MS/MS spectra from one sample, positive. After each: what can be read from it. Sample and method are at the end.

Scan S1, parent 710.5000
- intense (over 50%): 521.4556 [C33H61O4+ (loss of C3H12NO6P)]
- faint (up to 15%): 81.0699 [C6H9+] / 83.0856 [C6H11+] / 95.0854 [C7H11+] / 97.1010 [C7H13+] / 109.1010 [C8H13+] / 111.1169 [C8H15+] / 123.1168 [C9H15+] / 198.9737 / 271.2264 [C16H31O3+]
ID: C36H73NO10P+; most likely C36H69O10P as [M+NH4]+. No structure assigned. Likely class: Glycerophospholipids. Estimated probability 0.97. tR 310 s.

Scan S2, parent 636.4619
- intense (over 50%): 495.4416 [C31H59O4+ (loss of C2H8NO4P)]
- moderate (15 to 50%): 95.0853 [C7H11+]
- faint (up to 15%): 81.0699 [C6H9+] / 83.0856 [C6H11+] / 85.1011 [C6H13+] / 97.1012 [C7H13+] / 109.1012 [C8H13+] / 111.1168 [C8H15+] / 123.1165 [C9H15+] / 240.2323 [C15H30NO+] / 270.2421 [C16H32NO2+] / 271.2473
ID: [M+H]+ of PE 28:0, C33H66NO8P (rule-based lipid annotation). Sum composition; the individual chains are not resolved. tR 314 s.

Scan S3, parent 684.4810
- intense (over 50%): 495.4394 [C31H59O4+ (loss of C3H12NO6P)]
- moderate (15 to 50%): 95.0853 [C7H11+]
- faint (up to 15%): 81.0700 [C6H9+] / 83.0854 [C6H11+] / 97.1013 [C7H13+] / 109.1013 [C8H13+] / 111.1165 [C8H15+] / 123.1166 [C9H15+] / 271.2266 [C16H31O3+]
ID: PG 28:0, C34H67O10P, [M+NH4]+; phosphatidylglycerol (or its isomer BMP) by its class-specific fragments. Only the total of carbons and double bonds is known. tR 290 s.

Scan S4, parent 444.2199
- intense (over 50%): 190.0318 [C10H8NOS+] / 426.2091 [C25H32NO3S+ (loss of H2O)]
- moderate (15 to 50%): 208.0424 [C10H10NO2S+]
- faint (up to 15%): 120.0442 [C7H6NO+] / 178.0318 [C9H8NOS+] / 273.1852 [C18H25O2+ (loss of C7H9NO2S)] / 444.2202 [C25H34NO4S+ (precursor)]
ID: C25H34NO4S+; most likely C25H33NO4S as [M+H]+. No structure assigned. Estimated probability 0.97. tR 314 s.

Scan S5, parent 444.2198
- intense (over 50%): 190.0318 [C10H8NOS+] / 426.2090 [C25H32NO3S+ (loss of H2O)]
- moderate (15 to 50%): 208.0424 [C10H10NO2S+]
- faint (up to 15%): 120.0443 [C7H6NO+] / 178.0319 [C9H8NOS+] / 273.1841 [C18H25O2+ (loss of C7H9NO2S)] / 444.2194 [C25H34NO4S+ (precursor)]
ID: C25H34NO4S+; most likely C25H33NO4S as [M+H]+. No structure assigned. Estimated probability 0.97. tR 319 s.

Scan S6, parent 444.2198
- intense (over 50%): 190.0318 [C10H8NOS+] / 426.2086 [C25H32NO3S+ (loss of H2O)]
- moderate (15 to 50%): 208.0424 [C10H10NO2S+]
- faint (up to 15%): 120.0441 [C7H6NO+] / 178.0319 [C9H8NOS+] / 273.1850 [C18H25O2+ (loss of C7H9NO2S)] / 325.2718 / 444.2220 [C25H34NO4S+ (precursor)]
ID: C25H34NO4S+; most likely C25H33NO4S as [M+H]+. No structure assigned. Estimated probability 0.97. tR 303 s.

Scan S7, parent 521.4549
- intense (over 50%): 95.0854 [C7H11+] / 521.4554 [C33H61O4+ (precursor)]
- moderate (15 to 50%): 81.0700 [C6H9+] / 83.0855 [C6H11+] / 97.1012 [C7H13+] / 109.1010 [C8H13+] / 123.1166 [C9H15+]
- faint (up to 15%): 79.0542 [C6H7+] / 85.1011 [C6H13+] / 93.0698 [C7H9+] / 107.0854 [C8H11+] / 111.1166 [C8H15+] / 121.1010 [C9H13+] / 135.1165 [C10H15+]
ID: C33H61O4+; most likely C33H62O5 as [M+H-H2O]+. No structure assigned. Estimated probability 0.97. tR 318 s.

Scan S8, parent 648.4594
- intense (over 50%): 507.4399 [C32H59O4+ (loss of C2H8NO4P)]
- moderate (15 to 50%): 81.0699 [C6H9+] / 83.0856 [C6H11+] / 95.0854 [C7H11+]
- faint (up to 15%): 97.1011 [C7H13+] / 109.1010 [C8H13+] / 121.1010 [C9H13+] / 123.1165 [C9H15+] / 240.2320 [C15H30NO+]
ID: [M+H]+ of PE 29:1, C34H66NO8P (rule-based lipid annotation). tR 312 s.

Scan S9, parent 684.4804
- intense (over 50%): 495.4399 [C31H59O4+ (loss of C3H12NO6P)]
- moderate (15 to 50%): 95.0854 [C7H11+]
- faint (up to 15%): 81.0699 [C6H9+] / 83.0856 [C6H11+] / 85.1011 [C6H13+] / 97.1011 [C7H13+] / 109.1011 [C8H13+] / 111.1168 [C8H15+] / 123.1166 [C9H15+]
ID: Fragments are those of a phosphatidylglycerol (or its isomer BMP). Mass fits PG 28:0, C34H67O10P, as [M+NH4]+. Sum composition; the individual chains are not resolved. tR 307 s.

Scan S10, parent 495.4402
- intense (over 50%): 95.0854 [C7H11+] / 495.4403 [C31H59O4+ (precursor)]
- moderate (15 to 50%): 81.0699 [C6H9+] / 83.0856 [C6H11+] / 85.1011 [C6H13+] / 97.1011 [C7H13+] / 109.1011 [C8H13+] / 123.1166 [C9H15+]
- faint (up to 15%): 111.1166 [C8H15+] / 125.1322 [C9H17+] / 137.1325 [C10H17+] / 151.1479 [C11H19+] / 270.2420 / 271.2451
ID: Ion formula probably C31H59O4+. Estimated probability 0.80. tR 318 s.

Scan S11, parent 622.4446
- intense (over 50%): 481.4243 [C30H57O4+ (loss of C2H8NO4P)]
- moderate (15 to 50%): 81.0699 [C6H9+] / 95.0853 [C7H11+] / 109.1011 [C8H13+]
- faint (up to 15%): 83.0856 [C6H11+] / 85.1013 [C6H13+] / 97.1010 [C7H13+] / 123.1168 [C9H15+]
ID: PE 27:0, C32H64NO8P, [M+H]+; phosphatidylethanolamine by its class-specific fragments. Only the total of carbons and double bonds is known. tR 315 s.

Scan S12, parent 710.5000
- intense (over 50%): 521.4556 [C33H61O4+ (loss of C3H12NO6P)]
- moderate (15 to 50%): 81.0699 [C6H9+] / 95.0853 [C7H11+]
- faint (up to 15%): 83.0855 [C6H11+] / 97.1011 [C7H13+] / 109.1009 [C8H13+] / 123.1164 [C9H15+] / 198.9739
ID: C36H73NO10P+; most likely C36H69O10P as [M+NH4]+. No structure assigned. Estimated probability 0.96. tR 305 s.

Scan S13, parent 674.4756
- intense (over 50%): 95.0854 [C7H11+] / 299.2573 [C18H35O3+] / 533.4562 [C34H61O4+ (loss of C2H8NO4P)]
- moderate (15 to 50%): 81.0700 [C6H9+] / 109.1012 [C8H13+]
- faint (up to 15%): 83.0857 [C6H11+] / 85.1012 [C6H13+] / 93.0701 [C7H9+] / 97.1015 [C7H13+] / 111.1165 [C8H15+] / 151.1482 [C11H19+] / 268.2628 [C17H34NO+]
ID: [M+H]+ of PE 31:2, C36H68NO8P (rule-based lipid annotation). tR 315 s.

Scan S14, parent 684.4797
- intense (over 50%): 495.4401 [C31H59O4+ (loss of C3H12NO6P)]
- moderate (15 to 50%): 95.0855 [C7H11+]
- faint (up to 15%): 81.0699 [C6H9+] / 83.0856 [C6H11+] / 85.1012 [C6H13+] / 97.1011 [C7H13+] / 109.1011 [C8H13+] / 111.1166 [C8H15+] / 120.9662 / 123.1167 [C9H15+] / 164.0082
ID: PG 28:0, C34H67O10P, [M+NH4]+; phosphatidylglycerol (or its isomer BMP) by its class-specific fragments. tR 318 s.

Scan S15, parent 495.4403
- intense (over 50%): 95.0854 [C7H11+] / 495.4402 [C31H59O4+ (precursor)]
- moderate (15 to 50%): 81.0699 [C6H9+] / 83.0855 [C6H11+] / 97.1010 [C7H13+] / 109.1011 [C8H13+] / 123.1166 [C9H15+]
- faint (up to 15%): 85.1012 [C6H13+] / 111.1165 [C8H15+] / 137.1322 [C10H17+] / 270.2419 / 271.2454
ID: Ion formula probably C31H59O4+. Estimated probability 0.80. tR 301 s.

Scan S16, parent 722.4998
- intense (over 50%): 95.0854 [C7H11+] / 299.2572 [C18H35O3+] / 533.4566 [C34H61O4+ (loss of C3H12NO6P)]
- moderate (15 to 50%): 81.0700 [C6H9+] / 89.0596 / 109.1010 [C8H13+] / 133.0860 / 291.2311 [C19H31O2+]
- faint (up to 15%): 83.0853 [C6H11+] / 85.1013 [C6H13+] / 93.0700 [C7H9+] / 97.1010 [C7H13+] / 123.1170 [C9H15+] / 151.1483 [C11H19+]
ID: PG 31:2, C37H69O10P, [M+NH4]+; phosphatidylglycerol (or its isomer BMP) by its class-specific fragments. Only the total of carbons and double bonds is known. tR 320 s.

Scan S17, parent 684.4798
- intense (over 50%): 495.4400 [C31H59O4+ (loss of C3H12NO6P)]
- moderate (15 to 50%): 95.0854 [C7H11+]
- faint (up to 15%): 81.0699 [C6H9+] / 83.0856 [C6H11+] / 85.1011 [C6H13+] / 97.1011 [C7H13+] / 109.1011 [C8H13+] / 111.1167 [C8H15+] / 123.1166 [C9H15+] / 271.2261 [C16H31O3+]
ID: Fragments are those of a phosphatidylglycerol (or its isomer BMP). Mass fits PG 28:0, C34H67O10P, as [M+NH4]+. tR 313 s.

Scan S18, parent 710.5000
- intense (over 50%): 521.4555 [C33H61O4+ (loss of C3H12NO6P)]
- moderate (15 to 50%): 81.0699 [C6H9+] / 83.0855 [C6H11+] / 95.0854 [C7H11+] / 109.1010 [C8H13+]
- faint (up to 15%): 97.1012 [C7H13+] / 111.1166 [C8H15+] / 121.1009 [C9H13+] / 123.1163 [C9H15+] / 135.1167 [C10H15+] / 149.1328 [C11H17+] / 198.9741 / 271.2263 [C16H31O3+]
ID: C36H73NO10P+; most likely C36H69O10P as [M+NH4]+. No structure assigned. Estimated probability 0.97. tR 312 s.

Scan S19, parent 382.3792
- intense (over 50%): 294.2783 [C19H36NO+ (loss of C4H12N2)]
- moderate (15 to 50%): 365.3524 [C23H45N2O+ (loss of NH3)] / 382.3786 [C23H48N3O+ (precursor)]
- faint (up to 15%): 112.1121 [C7H14N+] / 311.3049 [C19H39N2O+ (loss of C4H9N)]
ID: C23H48N3O+; most likely C23H47N3O as [M+H]+. No structure assigned. Estimated probability 0.99. tR 285 s.

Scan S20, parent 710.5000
- intense (over 50%): 521.4555 [C33H61O4+ (loss of C3H12NO6P)]
- moderate (15 to 50%): 95.0854 [C7H11+]
- faint (up to 15%): 81.0699 [C6H9+] / 83.0856 [C6H11+] / 97.1011 [C7H13+] / 109.1011 [C8H13+] / 121.1010 [C9H13+] / 123.1165 [C9H15+] / 135.1165 [C10H15+] / 271.2261 [C16H31O3+]
ID: C36H73NO10P+; most likely C36H69O10P as [M+NH4]+. No structure assigned. Estimated probability 0.98. tR 321 s.

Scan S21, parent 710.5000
- intense (over 50%): 521.4556 [C33H61O4+ (loss of C3H12NO6P)]
- faint (up to 15%): 81.0699 [C6H9+] / 83.0855 [C6H11+] / 95.0854 [C7H11+] / 97.1010 [C7H13+] / 109.1011 [C8H13+] / 123.1168 [C9H15+] / 135.1166 [C10H15+] / 198.9738 / 271.2263 [C16H31O3+]
ID: C36H73NO10P+; most likely C36H69O10P as [M+NH4]+. No structure assigned. Estimated probability 0.98. tR 317 s.

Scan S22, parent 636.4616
- intense (over 50%): 495.4411 [C31H59O4+ (loss of C2H8NO4P)]
- moderate (15 to 50%): 95.0854 [C7H11+]
- faint (up to 15%): 81.0699 [C6H9+] / 83.0856 [C6H11+] / 85.1010 [C6H13+] / 97.1010 [C7H13+] / 109.1009 [C8H13+] / 123.1166 [C9H15+] / 270.2421 [C16H32NO2+] / 271.2493
ID: PE 28:0, C33H66NO8P, [M+H]+; phosphatidylethanolamine by its class-specific fragments. tR 320 s.

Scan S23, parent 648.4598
- intense (over 50%): 507.4401 [C32H59O4+ (loss of C2H8NO4P)]
- moderate (15 to 50%): 81.0699 [C6H9+] / 95.0855 [C7H11+] / 97.1011 [C7H13+] / 109.1011 [C8H13+]
- faint (up to 15%): 83.0855 [C6H11+] / 121.1011 [C9H13+] / 123.1166 [C9H15+] / 135.1166 [C10H15+] / 240.2318 [C15H30NO+]
ID: Level 3: PE 29:1 | C34H66NO8P | [M+H]+. Sum composition; the individual chains are not resolved. tR 317 s.

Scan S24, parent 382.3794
- intense (over 50%): 294.2784 [C19H36NO+ (loss of C4H12N2)] / 382.3788 [C23H48N3O+ (precursor)]
- moderate (15 to 50%): 365.3524 [C23H45N2O+ (loss of NH3)]
- faint (up to 15%): 311.3052 [C19H39N2O+ (loss of C4H9N)]
ID: C23H48N3O+; most likely C23H47N3O as [M+H]+. No structure assigned. Estimated probability 0.99. tR 280 s.

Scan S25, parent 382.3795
- intense (over 50%): 294.2783 [C19H36NO+ (loss of C4H12N2)]
- moderate (15 to 50%): 365.3519 [C23H45N2O+ (loss of NH3)] / 382.3786 [C23H48N3O+ (precursor)]
- faint (up to 15%): 311.3039
ID: C23H48N3O+; most likely C23H47N3O as [M+H]+. No structure assigned. Estimated probability 0.99. tR 270 s.

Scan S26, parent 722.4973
- intense (over 50%): 95.0855 [C7H11+] / 299.2571 [C18H35O3+] / 533.4557 [C34H61O4+ (loss of C3H12NO6P)]
- moderate (15 to 50%): 81.0699 [C6H9+] / 83.0856 [C6H11+] / 109.1011 [C8H13+]
- faint (up to 15%): 85.1012 [C6H13+] / 89.0597 / 97.1009 [C7H13+] / 111.1164 [C8H15+] / 123.1167 [C9H15+] / 135.1166 [C10H15+] / 151.1482 [C11H19+] / 285.2418 [C17H33O3+]
ID: phosphatidylglycerol (or its isomer BMP); PG 31:2; C37H69O10P; [M+NH4]+. Sum composition; the individual chains are not resolved. tR 321 s.

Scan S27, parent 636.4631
- intense (over 50%): 495.4421 [C31H59O4+ (loss of C2H8NO4P)]
- moderate (15 to 50%): 95.0854 [C7H11+] / 270.2417 [C16H32NO2+]
- faint (up to 15%): 81.0700 [C6H9+] / 83.0856 [C6H11+] / 85.1012 [C6H13+] / 97.1011 [C7H13+] / 109.1010 [C8H13+] / 123.1166 [C9H15+] / 240.2318 [C15H30NO+] / 271.2469
ID: C33H67NO8P+; most likely C33H66NO8P as [M+H]+. No structure assigned. Estimated probability 0.97. tR 309 s.

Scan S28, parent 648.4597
- intense (over 50%): 507.4400 [C32H59O4+ (loss of C2H8NO4P)]
- moderate (15 to 50%): 81.0700 [C6H9+] / 83.0856 [C6H11+] / 95.0854 [C7H11+] / 109.1011 [C8H13+]
- faint (up to 15%): 97.1012 [C7H13+] / 123.1167 [C9H15+] / 240.2324 [C15H30NO+]
ID: Lipid: PE 29:1 (C34H66NO8P, [M+H]+). Only the total of carbons and double bonds is known. tR 306 s.

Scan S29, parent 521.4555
- intense (over 50%): 521.4556 [C33H61O4+ (precursor)]
- moderate (15 to 50%): 81.0700 [C6H9+] / 83.0855 [C6H11+] / 95.0854 [C7H11+] / 97.1010 [C7H13+] / 109.1011 [C8H13+] / 123.1163 [C9H15+]
- faint (up to 15%): 85.1011 [C6H13+] / 93.0698 [C7H9+] / 107.0857 [C8H11+] / 111.1168 [C8H15+] / 121.1011 [C9H13+] / 135.1162 [C10H15+] / 149.1328 [C11H17+]
ID: Composition C33H61O4+; not identified further. Estimated probability 1.00. tR 313 s.

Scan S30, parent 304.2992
- intense (over 50%): 91.0541 [C7H7+] / 304.2990 [C21H38N+ (precursor)]
- moderate (15 to 50%): 136.1119 [C9H14N+ (loss of C12H24)]
- faint (up to 15%): 212.2369 [C14H30N+ (loss of C7H8)]
ID: C21H38N+; most likely C21H38N as [M]+. No structure assigned. Estimated probability 0.90. tR 307 s.
Candidates for C21H38N [M]+, with the chance of each: Benzododecinium, CCCCCCCCCCCC[N+](C)(C)Cc1ccccc1: 0.30; benzyl-dodecan-2-yl-dimethylazanium, CCCCCCCCCCC(C)[N+](C)(C)Cc1ccccc1: 0.05; not listed: 0.65

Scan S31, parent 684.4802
- intense (over 50%): 495.4397 [C31H59O4+ (loss of C3H12NO6P)]
- moderate (15 to 50%): 95.0855 [C7H11+]
- faint (up to 15%): 81.0699 [C6H9+] / 83.0858 [C6H11+] / 85.1012 [C6H13+] / 97.1011 [C7H13+] / 109.1011 [C8H13+] / 123.1170 [C9H15+] / 271.2267 [C16H31O3+]
ID: Level 3: PG 28:0 | C34H67O10P | [M+NH4]+. Sum composition; the individual chains are not resolved. tR 296 s.

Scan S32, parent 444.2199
- intense (over 50%): 190.0318 [C10H8NOS+]
- moderate (15 to 50%): 208.0424 [C10H10NO2S+] / 426.2093 [C25H32NO3S+ (loss of H2O)]
- faint (up to 15%): 120.0443 [C7H6NO+] / 178.0320 [C9H8NOS+] / 273.1851 [C18H25O2+ (loss of C7H9NO2S)] / 444.2199 [C25H34NO4S+ (precursor)]
ID: C25H34NO4S+; most likely C25H33NO4S as [M+H]+. No structure assigned. Estimated probability 0.97. tR 308 s.

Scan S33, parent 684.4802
- intense (over 50%): 495.4398 [C31H59O4+ (loss of C3H12NO6P)]
- faint (up to 15%): 81.0699 [C6H9+] / 83.0856 [C6H11+] / 85.1011 [C6H13+] / 95.0854 [C7H11+] / 97.1011 [C7H13+] / 109.1010 [C8H13+] / 111.1168 [C8H15+] / 123.1165 [C9H15+]
ID: phosphatidylglycerol (or its isomer BMP); PG 28:0; C34H67O10P; [M+NH4]+. tR 301 s.

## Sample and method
Source: Bacillus cereus
Mass spectrometer: Q Exactive
Preparation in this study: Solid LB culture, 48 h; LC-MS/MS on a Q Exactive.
Medium: LB agar
Genotype: cesPT mutant
Strain: AH187
Time: 48 h
Project: Baccereus
Keywords: Bacillus cereus mutants
